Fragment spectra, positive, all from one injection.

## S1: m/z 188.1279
86.059	6	C4H8NO+ (loss of C5H10O2)
86.097	71	C5H12N+ (loss of C4H6O3)
87.096	5
119.070	7	C5H11O3+ (loss of C4H7N)
132.101	100	C6H14NO2+ (loss of C3H4O)
133.102	10
142.121	48
143.124	12
145.100	6
173.070	4
188.129	12	precursor
-> Likely formula C9H17NO3 ([M+H]+, ion C9H18NO3+). Confidence 0.95. Elutes at 2.6 min.
Chance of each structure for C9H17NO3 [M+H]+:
- 4-methyl-2-(propanoylamino)pentanoic acid, CCC(=O)NC(CC(C)C)C(=O)O 21%
- other 79%

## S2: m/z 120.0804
80.049	7	C5H6N+ (loss of C3H4)
91.052	11
93.070	20	C7H9+ (loss of HCN)
102.043	4
103.053	19	C8H7+ (loss of NH3)
118.069	4
120.081	100	precursor
-> Ion formula C8H10N+; adduct and structure open. Confidence 1.00. Elutes at 0.5 min.

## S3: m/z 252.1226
84.076	10
93.073	13
104.063	8
119.051	9
136.074	63
137.077	9
152.103	16
164.946	8
165.053	34	C9H9O3+ (loss of C4H9NO)
167.071	9
168.075	9
171.133	8
182.080	100	C9H12NO3+ (loss of C4H6O)
193.087	9
206.116	23	C12H16NO2+ (loss of CH2O2)
210.115	9
217.114	12
232.097	8
234.115	11
239.065	13
242.161	13
244.127	12
-> Likely formula C13H17NO4 ([M+H]+, ion C13H18NO4+). Confidence 0.92. Elutes at 2.4 min.
Chance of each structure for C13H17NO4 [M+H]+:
- Tyr-C4:0, CCCC(=O)NC(Cc1ccc(O)cc1)C(=O)O 15%
- CC(C)C(=O)NC(Cc1ccc(O)cc1)C(=O)O 13%
- other 72%

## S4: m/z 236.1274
84.080	5	C5H10N+ (loss of C8H8O3)
102.013	3
118.067	6
122.086	3
162.001	3
172.107	5
183.125	4
190.122	80	C12H16NO+ (loss of CH2O2)
191.128	8
213.017	3
218.131	6
230.097	5
234.005	4
236.129	100	precursor
-> Likely formula C13H17NO3 ([M+H]+, ion C13H18NO3+). Confidence 0.93. Elutes at 1.0 min.
Chance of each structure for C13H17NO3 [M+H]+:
- 3-methyl-2-(phenacylamino)butanoic acid, CC(C)C(NCC(=O)c1ccccc1)C(=O)O 23%
- other 77%

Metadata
Source: Homo sapiens
Mass spectrometer: maXis
Study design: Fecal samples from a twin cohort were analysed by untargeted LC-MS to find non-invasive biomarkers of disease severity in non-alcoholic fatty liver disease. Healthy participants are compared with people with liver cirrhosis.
Sample metadata: material: feces; clinical group: healthy; extract: methanol-water (1:1); method: reverse phase C18, ESI positive, maXis II
Title: twin study
